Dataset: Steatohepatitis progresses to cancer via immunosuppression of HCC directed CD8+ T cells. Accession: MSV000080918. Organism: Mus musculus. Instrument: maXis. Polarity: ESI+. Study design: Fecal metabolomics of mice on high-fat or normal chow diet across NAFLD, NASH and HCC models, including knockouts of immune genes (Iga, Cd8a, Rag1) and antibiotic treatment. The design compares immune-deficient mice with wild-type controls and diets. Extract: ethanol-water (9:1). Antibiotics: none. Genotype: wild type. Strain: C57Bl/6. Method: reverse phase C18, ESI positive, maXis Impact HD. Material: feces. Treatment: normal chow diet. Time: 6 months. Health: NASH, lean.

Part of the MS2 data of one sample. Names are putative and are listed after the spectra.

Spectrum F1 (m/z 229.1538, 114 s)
strong (>30%): 86.097 [C5H12N+] 116.071 [C5H10NO2+] 229.154 [C11H21N2O3+ precursor]
medium (5-30%): 129.103 [C6H13N2O+] 173.126
weak (<5%): 84.081 87.097 110.074 112.088 116.989 118.088 120.076 124.077 128.106 130.085 [C6H12NO2+ loss of C5H9NO] 147.111 155.083 166.086 174.041 175.115 180.139 185.178 190.144 199.144 [C10H19N2O2+ loss of CH2O] 207.103 211.138 216.034 219.062
Spectrum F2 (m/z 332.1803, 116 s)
strong (>30%): 86.097 [C5H12N+] 132.102 [C6H14NO2+] 173.091 [C7H13N2O3+] 197.125 199.179 [C11H23N2O+] 201.086 [C8H13N2O4+] 203.104 [C11H13N3O+•] 227.176 [C12H23N2O2+] 330.200 332.181 [C14H26N3O6+ precursor]
medium (5-30%): 84.044 [C4H6NO+] 102.056 [C4H8NO2+] 129.101 [C6H13N2O+] 147.113 [C6H15N2O2+] 152.069 175.107 [C7H15N2O3+] 186.125 203.138 [C9H19N2O3+] 214.118 [C9H16N3O3+] 215.101 [C9H15N2O4+] 217.116 [C9H17N2O4+] 219.135 [C9H19N2O4+] 228.180 246.179 272.163 313.130 313.178 316.178
Spectrum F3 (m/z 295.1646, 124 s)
strong (>30%): 136.075 [C8H10NO+] 295.165 [C15H23N2O4+ precursor]
medium (5-30%): 84.046 86.097 [C5H12N+] 120.080 [C8H10N+] 121.084 129.102 [C6H13N2O+] 130.086 [C6H12NO2+] 132.102 [C6H14NO2+] 137.080 147.112 166.084 249.158 [C14H21N2O2+ loss of CH2O2] 272.172
weak (<5%): 84.082 87.100 118.083 121.065 [C8H9O+] 156.076 162.095 173.121 175.116 206.099 213.164 215.132 246.180 278.107 278.132
Spectrum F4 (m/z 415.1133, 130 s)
strong (>30%): 162.055 [C9H8NO2+] 208.060 [C10H10NO4+]
medium (5-30%): 86.096 116.071 [C5H10NO2+] 136.075 [C8H10NO+] 163.055 [C13H7+] 171.116 [C13H15+] 186.125 190.049 [C10H8NO3+] 199.142 209.061 229.154 312.229 413.167
weak (<5%): 84.081 129.101 147.114 173.093 185.166 189.121 191.054 207.119 213.155 214.120 235.115 310.682 405.200 413.234
Spectrum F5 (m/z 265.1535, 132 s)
strong (>30%): 166.085 [C9H12NO2+ loss of C5H9NO] 265.154 [C14H21N2O3+ precursor]
medium (5-30%): 84.082 120.080 [C8H10N+] 143.119 187.145 219.148 [C13H19N2O+ loss of CH2O2]
weak (<5%): 86.097 104.047 116.071 [C5H10NO2+] 121.083 129.101 [C6H13N2O+] 130.086 [C6H12NO2+] 147.116 [C11H15+] 152.076 156.081 167.091 171.112 175.116 185.165 188.065 218.164 233.170 234.120 244.182 245.093 257.175 263.140
Spectrum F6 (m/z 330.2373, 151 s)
strong (>30%): 86.097 [C5H12N+] 171.150 [C9H19N2O+] 173.128 [C8H17N2O2+] 199.144 [C10H19N2O2+] 201.123 [C9H17N2O3+] 330.237 [C16H32N3O4+ precursor]
medium (5-30%): 83.049 [C5H7O+] 116.068 120.082 121.084 121.107 132.103 144.079 [C10H10N+] 159.088 172.153 173.098 185.161 199.118 200.149 210.119 213.156 221.107 227.178 232.172 311.162 311.292 312.134 328.138
Spectrum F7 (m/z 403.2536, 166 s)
strong (>30%): 86.097 [C5H12N+] 120.082 [C8H10N+] 132.101 [C6H14NO2+] 143.117 [C7H15N2O+] 171.112 [C8H15N2O2+] 233.146 272.160 [C12H22N3O4+] 385.247 403.257 [C18H35N4O6+ precursor]
medium (5-30%): 84.046 84.081 [C5H10N+] 129.104 147.115 159.091 [C10H11N2+] 173.126 177.103 185.126 201.125 [C12H15N3+•] 213.160 [C11H21N2O2+] 234.155 254.147 288.136 335.174 400.732 401.105 401.175 401.210 401.724
Spectrum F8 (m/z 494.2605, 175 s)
strong (>30%): 120.081 [C8H10N+] 263.139 [C14H19N2O3+] 363.164 [C17H23N4O5+] 494.260 [C23H36N5O7+ precursor]
medium (5-30%): 86.097 [C5H12N+] 116.065 121.087 131.082 136.075 [C8H10NO+] 141.065 [C6H9N2O2+] 143.117 [C7H15N2O+] 159.074 172.108 [C7H14N3O2+] 175.119 [C6H15N4O2+] 177.103 189.087 [C7H13N2O4+] 198.087 [C8H12N3O3+] 261.098 [C12H13N4O3+] 261.127 [C19H17O+] 279.170 [C15H23N2O3+] 285.121 335.172 376.197 [C18H26N5O4+] 448.263 476.249 [C23H34N5O6+ loss of H2O] 491.246 492.225 492.280
Spectrum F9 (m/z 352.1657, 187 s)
strong (>30%): 130.064 [C9H8N+] 132.081 [C9H10N+] 144.081 [C10H10N+] 159.091 [C10H11N2+] 170.059 [C11H8NO+] 335.137 [C20H19N2O3+ loss of NH3] 352.166 [C20H22N3O3+ precursor]
medium (5-30%): 124.053 126.055 133.085 143.075 146.059 [C9H8NO+] 160.096 172.048 187.139 191.110 192.070 255.137 262.155 307.120 307.151 309.121 336.143 337.211 339.158 350.170 350.202 350.231
Spectrum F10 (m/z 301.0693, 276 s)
strong (>30%): 258.052 [C14H10O5+•] 286.046 [C15H10O6+•] 301.069 [C16H13O6+ precursor]
medium (5-30%): 147.081 229.053
weak (<5%): 81.069 115.937 121.100 128.071 144.977 [C4HO6+] 149.059 [C9H9O2+] 154.131 156.077 169.085 169.105 180.065 181.097 200.092 215.120 229.091 257.044 [C14H9O5+ loss of C2H4O] 259.055 268.149 269.041 280.118 283.176 283.258 291.150
Spectrum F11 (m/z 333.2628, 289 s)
strong (>30%): 279.231 [C18H31O2+ loss of 3 H2O] 297.241 [C18H33O3+ loss of 2 H2O]
medium (5-30%): 95.085 [C7H11+] 109.101 [C8H13+] 123.118 137.133 [C10H17+] 261.219 [C18H29O+ loss of H8O4] 280.235 298.247 315.254
weak (<5%): 81.070 [C6H9+] 83.085 [C6H11+] 93.070 96.087 121.099 125.094 135.115 149.134 151.112 161.130 187.132 223.166 281.235 316.256 331.071 331.202 331.251 333.258
Spectrum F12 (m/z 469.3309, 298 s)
strong (>30%): 451.321 [C30H43O3+ loss of H2O] 469.333 [C30H45O4+ precursor]
medium (5-30%): 119.085 [C9H11+] 133.101 [C10H13+] 135.116 [C10H15+] 141.070 [C11H9+] 143.088 155.085 [C12H11+] 159.117 [C12H15+] 173.131 [C13H17+] 175.150 189.160 193.158 [C13H21O+] 199.146 203.142 [C14H19O+] 213.161 217.123 217.160 [C15H21O+] 231.170 237.148 [C14H21O3+] 251.165 [C15H23O3+] 259.167 [C17H23O2+] 345.240 [C22H33O3+] 425.313 433.305 449.258 467.223 467.336
Spectrum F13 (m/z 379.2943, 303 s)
strong (>30%): 361.284 [C22H37N2O2+ loss of H2O] 379.295 [C22H39N2O3+ precursor]
medium (5-30%): 147.079 [C10H11O+] 163.075 [C10H11O2+] 175.074 [C11H11O2+] 245.190 [C17H25O+] 255.175 273.183 344.257 [C22H34NO2+ loss of H2O + NH3] 345.257 362.285
weak (<5%): 81.071 123.117 [C9H15+] 129.069 [C10H9+] 133.065 151.075 [C9H11O2+] 165.091 [C10H13O2+] 171.117 [C13H15+] 175.112 185.094 189.091 [C12H13O2+] 189.128 199.111 203.106 [C13H15O2+] 206.118 227.179 290.209 291.215
Spectrum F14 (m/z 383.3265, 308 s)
strong (>30%): 348.290 [C22H38NO2+ loss of H2O + NH3] 365.316 [C22H41N2O2+ loss of H2O] 383.327 [C22H43N2O3+ precursor]
medium (5-30%): 349.292 366.318
weak (<5%): 78.950 79.055 81.069 89.111 99.089 109.100 111.091 117.070 123.116 137.133 140.107 147.118 233.233 257.048 259.213 261.133 281.179 306.243 320.300 330.277 [C22H36NO+ loss of 2 H2O + NH3] 365.247 367.324 381.300
Spectrum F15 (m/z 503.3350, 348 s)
strong (>30%): 439.319 [C29H43O3+ loss of CH2O2 + H2O] 449.303 [C30H41O3+ loss of 3 H2O] 467.314 [C30H43O4+ loss of 2 H2O] 485.327 [C30H45O5+ loss of H2O]
medium (5-30%): 95.085 [C7H11+] 119.085 [C9H11+] 133.106 159.116 [C12H15+] 161.132 [C12H17+] 173.130 174.137 175.147 [C13H19+] 185.131 [C14H17+] 201.163 [C15H21+] 203.140 205.158 [C14H21O+] 219.133 231.138 [C15H19O2+] 233.157 245.151 247.171 403.302 [C22H43O6+] 411.286 [C27H39O3+ loss of C3H8O3] 421.307 [C29H41O2+ loss of CH6O4] 422.305 468.321 [C30H44O4+•] 486.330 503.339 [C30H47O6+ precursor]
Spectrum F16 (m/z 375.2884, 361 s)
strong (>30%): 357.278 [C24H37O2+ loss of H2O]
medium (5-30%): 95.085 [C7H11+] 101.059 [C5H9O2+] 129.070 [C10H9+] 133.102 135.116 [C10H15+] 147.118 161.136 189.168 228.054 229.198 237.189 241.187 247.170 [C16H23O2+] 249.195 255.167 265.192 275.200 [C18H27O2+] 297.263 301.222 333.358 339.266 [C24H35O+ loss of 2 H2O] 355.267 358.282 373.202 373.272
weak (<5%): 75.044 [C3H7O2+] 111.080 [C7H11O+]
Spectrum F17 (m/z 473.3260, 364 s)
strong (>30%): 177.163 [C13H21+] 455.316 [C29H43O4+ loss of H2O] 471.346 473.327 [C29H45O5+ precursor]
medium (5-30%): 95.086 [C7H11+] 121.102 133.101 [C10H13+] 135.113 157.101 [C12H13+] 159.116 [C12H15+] 175.149 [C13H19+] 177.129 178.172 185.130 189.164 [C14H21+] 191.179 [C14H23+] 193.158 [C13H21O+] 207.173 [C14H23O+] 219.136 221.194 233.155 265.141 [C15H21O4+] 419.294 [C29H39O2+ loss of 3 H2O] 427.319 [C28H43O3+ loss of CH2O2] 437.301 [C29H41O3+ loss of 2 H2O] 453.336 456.314 457.327
Spectrum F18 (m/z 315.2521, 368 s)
strong (>30%): 279.231 [C18H31O2+ loss of 2 H2O] 297.241 [C18H33O3+ loss of H2O]
medium (5-30%): 81.071 95.086 [C7H11+] 109.102 [C8H13+] 121.100 [C9H13+] 123.117 [C9H15+] 135.117 [C10H15+] 137.132 [C10H17+] 147.117 [C11H15+] 155.106 161.131 [C12H17+] 173.117 179.143 243.209 [C18H27+ loss of H8O4] 261.220 [C18H29O+ loss of 3 H2O] 262.223 280.235 298.245 315.251 [C18H35O4+ precursor]
weak (<5%): 83.086 [C6H11+] 97.101 [C7H13+] 107.084 [C8H11+] 145.100 [C11H13+] 151.147 [C11H19+] 159.137 165.126 [C11H17O+] 223.169
Spectrum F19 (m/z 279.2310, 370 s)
strong (>30%): 279.231 [C18H31O2+ precursor]
medium (5-30%): 81.070 [C6H9+] 95.086 [C7H11+] 109.101 [C8H13+] 119.085 [C9H11+] 121.100 [C9H13+] 135.118 137.132 [C10H17+] 147.115 161.131 [C12H17+] 225.138 261.221 [C18H29O+ loss of H2O] 262.223
weak (<5%): 82.074 91.055 107.085 [C8H11+] 123.120 131.086 [C10H11+] 133.103 145.100 148.117 149.133 [C11H17+] 151.117 151.145 165.129 217.192 223.167 243.208
Spectrum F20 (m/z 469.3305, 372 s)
strong (>30%): 451.320 [C30H43O3+ loss of H2O] 469.331 [C30H45O4+ precursor]
medium (5-30%): 95.084 [C7H11+] 133.100 135.117 [C10H15+] 149.130 159.116 [C12H15+] 189.164 [C14H21+] 203.144 207.173 [C14H23O+] 257.152 [C17H21O2+] 261.147 [C16H21O3+] 275.165 [C17H23O3+] 276.167 301.179 [C19H25O3+] 315.193 [C20H27O3+] 329.209 [C21H29O3+] 411.289 [C27H39O3+ loss of C3H6O] 423.329 439.318 [C29H43O3+ loss of CH2O] 440.326 [C29H44O3+•] 452.326
weak (<5%): 107.084 [C8H11+] 123.116 [C9H15+] 145.101 [C11H13+] 173.133 [C13H17+] 177.161 433.311 [C30H41O2+ loss of 2 H2O]
Spectrum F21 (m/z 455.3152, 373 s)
strong (>30%): 437.304 [C29H41O3+ loss of H2O] 455.315 [C29H43O4+ precursor]
medium (5-30%): 95.086 [C7H11+] 119.087 121.102 [C9H13+] 133.101 [C10H13+] 145.103 147.116 [C11H15+] 159.117 [C12H15+] 161.132 [C12H17+] 163.146 171.117 [C13H15+] 173.131 175.111 [C12H15O+] 175.147 [C13H19+] 185.135 187.148 [C14H19+] 189.163 [C14H21+] 197.133 [C15H17+] 201.162 203.177 219.175 [C15H23O+] 229.122 [C15H17O2+] 275.168 289.179 [C18H25O3+] 409.310 [C28H41O2+ loss of CH2O2] 419.293 [C29H39O2+ loss of 2 H2O] 438.305
Spectrum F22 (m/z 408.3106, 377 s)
strong (>30%): 309.257 [C23H33+ loss of CH9NO4] 355.263 [C24H35O2+ loss of 2 H2O + NH3] 373.272 [C24H37O3+ loss of H2O + NH3] 391.286
medium (5-30%): 119.086 [C9H11+] 133.101 [C10H13+] 145.096 146.104 149.131 159.110 175.148 [C13H19+] 183.113 185.115 200.154 201.163 [C15H21+] 212.151 213.164 [C16H21+] 227.186 255.178 310.264 [C23H34+•] 337.244 352.321 [C22H42NO2+ loss of C2O2] 356.270 373.203 374.275 392.285 397.130 406.297

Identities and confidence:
F1 (229.1538): Ion C11H21N2O3+, likely [M+H]+ of C11H20N2O3; structure open. Class: Carboxylic acids and derivatives.
Structure candidates for C11H20N2O3 [M+H]+, most likely first: H-Ile-Pro-OH, CCC(C)C(N)C(=O)N1CCCC1C(=O)O 18%; Leucylproline, CC(C)CC(N)C(=O)N1CCCC1C(=O)O 14%; none of these 68%
F2 (332.1803): Ion C14H26N3O6+, likely [M+H]+ of C14H25N3O6; structure open.
F3 (295.1646): [M+H]+ of C15H22N2O4. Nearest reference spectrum H-Tyr-Leu-OH, CC(C)CC(NC(=O)C(N)Cc1ccc(O)cc1)C(=O)O; the fit is partial, so an isomer is as likely. Belongs to Carboxylic acids and derivatives.
F4 (415.1133): Ion formula C20H19N2O8+; adduct and structure open.
F5 (265.1535): Ion C14H21N2O3+, likely [M+H]+ of C14H20N2O3; structure open. Class: Carboxylic acids and derivatives.
Structure candidates for C14H20N2O3 [M+H]+, most likely first: Valylphenylalanine, CC(C)C(N)C(=O)NC(Cc1ccccc1)C(=O)O 30%; none of these 70%
F6 (330.2373): Ion C16H32N3O4+, likely [M+H]+ of C16H31N3O4; structure open.
Structure candidates for C16H31N3O4 [M+H]+, most likely first: Val-Val-Ile, CCC(C)C(NC(=O)C(NC(=O)C(N)C(C)C)C(C)C)C(=O)O 16%; Val-Val-Leu, CC(C)CC(NC(=O)C(NC(=O)C(N)C(C)C)C(C)C)C(=O)O 12%; none of these 72%
F7 (403.2536): Ion C18H35N4O6+, likely [M+H]+ of C18H34N4O6; structure open.
F8 (494.2605): Ion C23H36N5O7+, likely [M+H]+ of C23H35N5O7; structure open. Class: Polypeptides.
F9 (352.1657): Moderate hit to Trp-Phe, NC(Cc1c[nH]c2ccccc12)C(=O)NC(Cc1ccccc1)C(=O)O; C20H21N3O3 as [M+H]+. The formula is firmer than the structure. Compound class: Organic acids and derivatives > Carboxylic acids and derivatives.
F10 (301.0693): Ion formula C16H13O6+; adduct and structure open. Class: Flavonoids.
F11 (333.2628): Ion C18H37O5+, likely [M+H]+ of C18H36O5; structure open. Class: Fatty Acyls.
F12 (469.3309): Ion formula C30H45O4+; adduct and structure open.
F13 (379.2943): Ion C22H39N2O3+, likely [M+H]+ of C22H38N2O3; structure open.
F14 (383.3265): Ion C22H43N2O3+, likely [M+H]+ of C22H42N2O3; structure open.
F15 (503.3350): Ion formula C30H47O6+; adduct and structure open. Class: Prenol lipids.
F16 (375.2884): Ion formula C24H39O3+; adduct and structure open. Class: Steroids and steroid derivatives.
F17 (473.3260): Ion formula C29H45O5+; adduct and structure open.
F18 (315.2521): Level 3: related to FA 18:2;O, with +H2O (+18.0106 Da). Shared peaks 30, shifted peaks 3. That gives C18H35O4+. Treat the relationship as a lead only.
F19 (279.2310): Ion formula C18H31O2+; adduct and structure open.
F20 (469.3305): Ion formula C30H45O4+; adduct and structure open.
F21 (455.3152): Ion formula C29H43O4+; adduct and structure open.
F22 (408.3106): 12-Ketolithocholic acid, CC(CCC(=O)O)C1CCC2C3CCC4CC(O)CCC4(C)C3CC(=O)C12C or a close isomer (C24H38O4, [M+NH4]+). Class: Steroids and steroid derivatives.
Structure candidates for C24H38O4 [M+NH4]+, most likely first: 12-Ketolithocholic acid, CC(CCC(=O)O)C1CCC2C3CCC4CC(O)CCC4(C)C3CC(=O)C12C 39%; 3beta-Hydroxy-11-oxo-5beta-cholan-24-oic Acid, CC(CCC(=O)O)C1CCC2C3CCC4CC(O)CCC4(C)C3C(=O)CC12C 6%; 7beta-Hydroxy-12-oxo-5beta-cholan-24-oic Acid, CC(CCC(=O)O)C1CCC2C3C(O)CC4CCCCC4(C)C3CC(=O)C12C 5%; CC(CCC(=O)O)C1CCC2C3CCC4CCCCC4(C)C3C(=O)C(O)C12C 4%; none of these 46%
